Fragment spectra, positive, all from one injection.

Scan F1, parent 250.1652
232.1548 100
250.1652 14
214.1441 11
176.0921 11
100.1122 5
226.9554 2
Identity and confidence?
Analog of *NC(C=O)C(O)C(O)C(O)CO with * = one 10:1 alkyl chain; mass difference -68.0626, -C5H8. 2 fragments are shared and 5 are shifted. Likely C11H23NO5, observed as [M+H]+. The formula is firmer than the structure. Eluted at 0.5 min.
Peak assignments: 100.1122 C6H14N+ | 176.0921 C7H14NO4+ | 214.1441 C11H20NO3+ | 232.1548 C11H22NO4+ | 250.1652 precursor

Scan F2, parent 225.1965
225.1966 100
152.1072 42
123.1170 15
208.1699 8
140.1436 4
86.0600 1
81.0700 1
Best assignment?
Ion C13H25N2O+, likely [M+H]+ of C13H24N2O; structure open. Eluted at 0.5 min.
Chance of each structure for C13H24N2O [M+H]+: C=C(C)C(=O)NC1CC(C)(C)NC(C)(C)C1 0.47 | 1-(2,2,6,6-tetramethylpiperidin-4-yl)pyrrolidin-2-one, CC1(C)CC(N2CCCC2=O)CC(C)(C)N1 0.20 | N-(2,2,6,6-tetramethylpiperidin-4-yl)but-2-enamide, CC=CC(=O)NC1CC(C)(C)NC(C)(C)C1 0.06 | CC1(C)CC(NC(=O)C2CC2)CC(C)(C)N1 0.04 | other 0.23
Peak assignments: 123.1170 C9H15+ | 140.1436 C9H18N+ | 152.1072 C9H14NO+ | 208.1699 C13H22NO+ | 225.1966 precursor

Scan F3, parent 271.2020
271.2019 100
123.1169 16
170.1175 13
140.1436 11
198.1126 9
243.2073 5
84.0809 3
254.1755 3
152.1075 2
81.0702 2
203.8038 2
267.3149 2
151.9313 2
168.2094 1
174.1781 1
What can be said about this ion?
Ion C14H27N2O3+, likely [M+H]+ of C14H26N2O3; structure open. Eluted at 0.6 min.
Chance of each structure for C14H26N2O3 [M+H]+: CC1(C)CC(N(C=O)CCCC(=O)O)CC(C)(C)N1 (in silico) 0.16 | CC1(C)CC(NC(=O)CCCC(=O)O)CC(C)(C)N1 0.05 | other 0.79
Peak assignments: 81.0702 C6H9+ | 84.0809 C5H10N+ | 123.1169 C9H15+ | 140.1436 C9H18N+ | 152.1075 C9H14NO+ | 170.1175 C9H16NO2+ | 198.1126 C10H16NO3+ | 243.2073 C13H27N2O2+ | 254.1755 C14H24NO3+ | 271.2019 precursor

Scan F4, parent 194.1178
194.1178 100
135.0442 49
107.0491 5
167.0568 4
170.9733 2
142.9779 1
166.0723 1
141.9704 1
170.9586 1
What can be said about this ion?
Ion formula C11H16NO2+; adduct and structure open. Eluted at 0.6 min.
Peak assignments: 107.0491 C7H7O+ | 135.0442 C8H7O2+ | 194.1178 precursor

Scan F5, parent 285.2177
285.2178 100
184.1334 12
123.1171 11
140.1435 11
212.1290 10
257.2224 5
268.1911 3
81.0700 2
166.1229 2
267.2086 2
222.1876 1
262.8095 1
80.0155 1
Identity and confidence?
Tentative composition C15H29N2O3+. Eluted at 0.8 min.
Peak assignments: 81.0700 C6H9+ | 123.1171 C9H15+ | 140.1435 C9H18N+ | 166.1229 C10H16NO+ | 184.1334 C10H18NO2+ | 212.1290 C11H18NO3+ | 257.2224 C14H29N2O2+ | 268.1911 C15H26NO3+ | 285.2178 precursor

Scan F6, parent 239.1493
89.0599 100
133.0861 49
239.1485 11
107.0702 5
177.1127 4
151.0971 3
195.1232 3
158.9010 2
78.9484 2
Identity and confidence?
Ion formula C10H23O6+; adduct and structure open. Class: Organooxygen compounds. Possibly formed in the source. Eluted at 0.9 min.
Peak assignments: 89.0599 C4H9O2+ | 107.0702 C4H11O3+ | 133.0861 C6H13O3+ | 239.1485 precursor

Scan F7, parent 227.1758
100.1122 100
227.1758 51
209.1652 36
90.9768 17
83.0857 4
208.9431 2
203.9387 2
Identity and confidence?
Ion formula C12H23N2O2+; adduct and structure open. Eluted at 1.3 min.
Peak assignments: 83.0857 C6H11+ | 100.1122 C6H14N+ | 209.1652 C12H21N2O+ | 227.1758 precursor

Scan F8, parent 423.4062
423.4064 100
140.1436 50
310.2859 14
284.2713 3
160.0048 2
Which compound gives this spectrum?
Ion C25H51N4O+, likely [M+H]+ of C25H50N4O; structure open. Eluted at 1.9 min.
Chance of each structure for C25H50N4O [M+H]+: CC1(C)CC(NCCCCCCN(C=O)C2CC(C)(C)NC(C)(C)C2)CC(C)(C)N1 0.06 | 2,7-bis[(2,2,6,6-tetramethylpiperidin-4-yl)amino]heptanal, CC1(C)CC(NCCCCCC(C=O)NC2CC(C)(C)NC(C)(C)C2)CC(C)(C)N1 0.05 | other 0.89
Peak assignments: 140.1436 C9H18N+ | 310.2859 C18H36N3O+ | 423.4064 precursor

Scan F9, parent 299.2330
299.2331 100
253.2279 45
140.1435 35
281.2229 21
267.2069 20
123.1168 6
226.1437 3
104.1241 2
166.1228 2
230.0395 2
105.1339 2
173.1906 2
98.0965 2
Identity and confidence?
Ion formula C16H31N2O3+; adduct and structure open. Eluted at 2.1 min.
Peak assignments: 98.0965 C6H12N+ | 123.1168 C9H15+ | 140.1435 C9H18N+ | 166.1228 C10H16NO+ | 173.1906 C11H25O+ | 226.1437 C12H20NO3+ | 253.2279 C15H29N2O+ | 267.2069 C15H27N2O2+ | 281.2229 C16H29N2O2+ | 299.2331 precursor

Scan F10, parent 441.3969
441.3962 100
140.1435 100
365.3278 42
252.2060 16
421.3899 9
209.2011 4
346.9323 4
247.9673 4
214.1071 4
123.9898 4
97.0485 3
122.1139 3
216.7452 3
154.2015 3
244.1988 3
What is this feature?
Unassigned. Eluted at 2.3 min.

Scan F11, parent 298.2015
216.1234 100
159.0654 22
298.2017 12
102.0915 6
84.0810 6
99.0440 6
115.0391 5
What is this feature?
Ion formula C16H28NO4+; adduct and structure open. Eluted at 2.4 min.
Peak assignments: 84.0810 C5H10N+ | 99.0440 C5H7O2+ | 102.0915 C5H12NO+ | 115.0391 C5H7O3+ | 159.0654 C7H11O4+ | 216.1234 C10H18NO4+ | 298.2017 precursor

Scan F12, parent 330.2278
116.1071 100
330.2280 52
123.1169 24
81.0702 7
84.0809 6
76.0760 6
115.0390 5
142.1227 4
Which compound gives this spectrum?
Ion C17H32NO5+, likely [M+H]+ of C17H31NO5; structure open. Class: Fatty Acyls. Eluted at 2.4 min.
Chance of each structure for C17H31NO5 [M+H]+: COCCN1C(C)(C)CC(OC(=O)CCCC(=O)O)CC1(C)C (in silico) 0.09 | COCCN1C(C)(C)CC(OC(=O)CCC(=O)OC)CC1(C)C (in silico) 0.06 | other 0.85
Peak assignments: 76.0760 C3H10NO+ | 81.0702 C6H9+ | 84.0809 C5H10N+ | 115.0390 C5H7O3+ | 116.1071 C6H14NO+ | 123.1169 C9H15+ | 330.2280 precursor

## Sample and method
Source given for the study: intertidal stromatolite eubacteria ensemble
Mass spectrometer: Q Exactive
Preparation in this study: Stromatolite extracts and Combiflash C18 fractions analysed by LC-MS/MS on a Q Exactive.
Setting: intertidal pool
Data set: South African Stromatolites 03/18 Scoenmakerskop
